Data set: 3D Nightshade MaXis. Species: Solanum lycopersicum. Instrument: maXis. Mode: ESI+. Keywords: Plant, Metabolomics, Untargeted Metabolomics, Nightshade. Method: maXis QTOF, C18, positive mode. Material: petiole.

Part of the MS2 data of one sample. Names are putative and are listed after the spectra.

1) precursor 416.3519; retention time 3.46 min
114.092 2 "C6H12NO+", 126.128 1 "C8H16N+", 147.117 1 "C11H15+", 159.117 1 "C12H15+", 161.133 8 "C12H17+", 162.136 1, 255.211 8 "C19H27+", 256.215 1, 273.222 18 "C19H29O+", 274.224 3, 398.342 13 "C27H44NO+ loss of H2O", 399.343 3, 414.336 3, 416.355 100 "precursor"
2) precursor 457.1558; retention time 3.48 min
97.029 23 "C5H5O2+", 99.044 4, 109.029 8 "C6H5O2+", 115.040 38 "C5H7O3+", 127.040 34 "C6H7O3+", 133.050 30 "C5H9O4+", 145.050 100 "C6H9O4+", 146.053 5, 163.061 54 "C6H11O5+", 223.060 8 "C11H11O5+", 241.071 12 "C11H13O6+", 259.081 12 "C11H15O7+", 295.102 22 "C11H19O9+", 325.112 5 "C12H21O10+"
3) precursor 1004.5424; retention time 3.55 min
115.039 11 "C5H7O3+", 133.047 7, 145.050 12 "C6H9O4+", 161.132 6 "C12H17+", 255.211 20 "C19H27+", 256.212 5, 273.220 10 "C19H29O+", 416.352 14 "C27H46NO2+", 417.357 6, 435.275 6 "C25H39O6+", 578.402 5, 986.534 11 "C49H80NO19+ loss of H2O", 987.540 9, 1004.543 100 "precursor"

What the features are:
1 (416.3519): Tentative: Tomatidine (C27H45NO2, [M+H]+), CC1CCC2(NC1)OC1CC3C4CCC5CC(O)CCC5(C)C4CCC3(C)C1C2C, or a close isomer. Belongs to Steroids and steroid derivatives.
2 (457.1558): Composition C17H29O14+; not identified further. Class: Organooxygen compounds. Estimated probability 0.97.
3 (1004.5424): Ion C49H82NO20+, likely [M+H]+ of C49H81NO20; structure open. Class: Steroids and steroid derivatives. Estimated probability 0.93.
